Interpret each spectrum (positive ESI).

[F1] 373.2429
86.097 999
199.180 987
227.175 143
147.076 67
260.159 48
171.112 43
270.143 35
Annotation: C17H33N4O5+; most likely C17H32N4O5 as [M+H]+. No structure assigned. Class: Polypeptides. Retention time: 9.2 min.
Peak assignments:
  86.097 = C5H12N+
  147.076 = C5H11N2O3+
  171.112 = C8H15N2O2+
  199.180 = C11H23N2O+
  227.175 = C12H23N2O2+
  260.159 = C11H22N3O4+

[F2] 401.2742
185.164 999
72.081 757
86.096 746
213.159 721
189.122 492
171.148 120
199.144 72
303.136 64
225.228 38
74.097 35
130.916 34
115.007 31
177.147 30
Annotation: C19H37N4O5+; most likely C19H36N4O5 as [M+H]+. No structure assigned. Retention time: 9.2 min.
Peak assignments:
  72.081 = C4H10N+
  86.096 = C5H12N+
  171.148 = C9H19N2O+
  185.164 = C10H21N2O+
  189.122 = C8H17N2O3+
  199.144 = C10H19N2O2+
  213.159 = C11H21N2O2+

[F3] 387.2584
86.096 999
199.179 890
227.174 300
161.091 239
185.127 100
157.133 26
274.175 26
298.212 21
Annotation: C18H35N4O5+; most likely C18H34N4O5 as [M+H]+. No structure assigned. Class: Polypeptides. Retention time: 9.2 min.
Possible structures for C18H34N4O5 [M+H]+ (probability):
  CCC(C)C(NC(=O)C(N)CC(C)C)C(=O)NC(C)C(=O)NC(C)C(=O)O (in silico) 0.04
  CCC(C)C(N)C(=O)NC(CC(C)C)C(=O)NC(C)C(=O)NC(C)C(=O)O (in silico) 0.04
  CCC(C)C(N)C(=O)NC(C(=O)NC(C)C(=O)NC(C)C(=O)O)C(C)CC (in silico) 0.04
  none of these 0.88
Peak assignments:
  86.096 = C5H12N+
  161.091 = C6H13N2O3+
  185.127 = C9H17N2O2+
  199.179 = C11H23N2O+
  227.174 = C12H23N2O2+

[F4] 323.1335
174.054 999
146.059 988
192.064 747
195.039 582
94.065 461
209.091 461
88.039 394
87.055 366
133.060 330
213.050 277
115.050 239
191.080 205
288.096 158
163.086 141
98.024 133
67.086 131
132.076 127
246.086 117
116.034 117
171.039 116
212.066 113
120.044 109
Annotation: C14H19N4O5+; most likely C14H18N4O5 as [M+H]+. No structure assigned. Retention time: 9.3 min.
Possible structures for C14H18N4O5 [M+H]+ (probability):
  NC(=O)CC(N)C(=O)NC(CC(=O)c1ccccc1N)C(=O)O (in silico) 0.19
  NC(=O)CC(NC(=O)C(N)CC(=O)c1ccccc1N)C(=O)O (in silico) 0.03
  none of these 0.78
Peak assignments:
  87.055 = C3H7N2O+
  88.039 = C3H6NO2+
  94.065 = C6H8N+
  98.024 = C4H4NO2+
  115.050 = C4H7N2O2+
  116.034 = C4H6NO3+
  120.044 = C7H6NO+
  132.076 = C4H10N3O2+
  133.060 = C4H9N2O3+
  146.059 = C9H8NO+
  163.086 = C9H11N2O+
  171.039 = C6H7N2O4+
  174.054 = C10H8NO2+
  191.080 = C10H11N2O2+
  192.064 = C10H10NO3+
  195.039 = C8H7N2O4+
  209.091 = C10H13N2O3+
  212.066 = C8H10N3O4+
  213.050 = C8H9N2O5+
  246.086 = C12H12N3O3+ loss of C2H7NO2

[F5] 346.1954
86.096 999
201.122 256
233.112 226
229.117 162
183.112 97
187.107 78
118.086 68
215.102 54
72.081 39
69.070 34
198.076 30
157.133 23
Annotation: C15H28N3O6+; most likely C15H27N3O6 as [M+H]+. No structure assigned. Class: Polypeptides. Retention time: 9.3 min.
Possible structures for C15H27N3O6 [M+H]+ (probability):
  Ile-Asp-Val, CCC(C)C(N)C(=O)NC(CC(=O)O)C(=O)NC(C(=O)O)C(C)C 0.48
  Leu-Asp-Val, CC(C)CC(N)C(=O)NC(CC(=O)O)C(=O)NC(C(=O)O)C(C)C 0.17
  none of these 0.35
Peak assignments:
  86.096 = C5H12N+
  118.086 = C5H12NO2+
  183.112 = C9H15N2O2+
  187.107 = C8H15N2O3+
  201.122 = C9H17N2O3+
  215.102 = C9H15N2O4+
  229.117 = C10H17N2O4+
  233.112 = C9H17N2O5+

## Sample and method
Source: Pseudovibrio ascidiaceicola
MS platform: Q Exactive Plus
Preparation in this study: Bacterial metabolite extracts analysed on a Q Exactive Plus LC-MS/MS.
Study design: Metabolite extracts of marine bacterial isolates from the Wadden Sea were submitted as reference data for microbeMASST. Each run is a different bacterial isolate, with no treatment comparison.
Setting: Wadden Sea isolate
Material: bacterial metabolite extract
Project: microbeMASST submission MPI Bremen
Tags: Bacteria, Metabolite extract
